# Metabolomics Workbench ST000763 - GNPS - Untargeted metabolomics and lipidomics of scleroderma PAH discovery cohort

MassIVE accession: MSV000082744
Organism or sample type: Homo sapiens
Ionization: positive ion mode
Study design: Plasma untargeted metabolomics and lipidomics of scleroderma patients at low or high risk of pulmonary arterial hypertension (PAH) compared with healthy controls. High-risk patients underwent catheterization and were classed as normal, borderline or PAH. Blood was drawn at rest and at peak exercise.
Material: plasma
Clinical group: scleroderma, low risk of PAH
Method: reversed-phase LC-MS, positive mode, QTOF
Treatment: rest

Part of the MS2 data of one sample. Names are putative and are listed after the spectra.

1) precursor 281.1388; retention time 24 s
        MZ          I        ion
   55.0575        132
   69.0350         39
   83.0868        284   C6H11+
  107.0497         21
  107.0857        100   C8H11+
  129.0543         23
  129.0912        104 C7H13O2+
  135.0443        132  C8H7O2+
  135.0805        263  C9H11O+
  147.0635         33
  235.1335        211 C14H19O3+ loss of CH2O2
  245.1129         22
  263.1279        999 C15H19O4+ loss of H2O
  281.1380        414 C15H21O5+ (precursor)
2) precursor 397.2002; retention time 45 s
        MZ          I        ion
  117.0712         12
  119.0860        602   C9H11+
  129.0918         16
  133.0649         79   C9H9O+
  135.0810         27  C9H11O+
  171.1183         14
  199.1126         21
  263.1292         40 C15H19O4+
  344.2720         16
  362.2809         15
  379.2926         13
  380.2516         21
  397.2005        999 C24H29O5+ (precursor)
3) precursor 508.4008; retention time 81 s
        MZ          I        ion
  184.0729        188 C9H12O4+•
  223.1683         69 C14H23O2+
  251.1998         69 C16H27O2+
  359.2596         73
  367.2607         84
  375.3337         92
  377.2721        184
  391.2881        105
  419.3278         73
  437.3417        208 C30H45O2+ loss of H9NO3
  455.3521        283 C30H47O3+ loss of 2 H2O + NH3
  473.3637        999 C30H49O4+ loss of H2O + NH3
  491.3741        981 C30H51O5+ loss of NH3
  508.4019        273 C30H54NO5+ (precursor)
4) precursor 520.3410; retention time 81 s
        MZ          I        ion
   86.0985         14
  104.1086         81
  125.0002         20 C2H6O4P+
  166.0634          7
  184.0741        352 C5H15NO4P+
  258.1103         10
  337.2757         16 C21H37O3+
  443.2579         10
  502.3305        179 C26H49NO6P+ loss of H2O
  518.6879         11
  520.3392        999 C26H51NO7P+ (precursor)
5) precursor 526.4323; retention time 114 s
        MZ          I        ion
   89.0613         97
  133.0866        220
  177.1123        113
  221.1381         36
  239.1503         33 C10H23O6+
  283.1748         36 C12H27O7+
  327.2016        757 C14H31O8+
  509.1877         24
  509.4051        186 C27H57O8+ loss of NH3
  526.4298        999 C27H60NO8+ (precursor)

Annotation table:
1 (281.1388): Composition C15H21O5+; not identified further. Likely class: Benzene and substituted derivatives.
2 (397.2002): Composition C24H29O5+; not identified further.
Chance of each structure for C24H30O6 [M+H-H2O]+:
Dimethyldibenzylidene sorbitol, Cc1ccc(C2OC3COC(c4ccc(C)c(C)c4)OC3C(C(O)CO)O2)cc1C, p=21%
Cc1ccc(C)c(C2OC3COC(c4cc(C)ccc4C)OC3C(C(O)CO)O2)c1, p=7%
none of these, p=72%
3 (508.4008): Ion C30H54NO5+, likely [M+NH4]+ of C30H50O5; structure open.
4 (520.3410): lysophosphatidylcholine; LPC 18:2; C26H50NO7P; [M+H]+. The chain is known only by its carbons and double bonds.
5 (526.4323): Ion C27H60NO8+, likely [M+NH4]+ of C27H56O8; structure open.
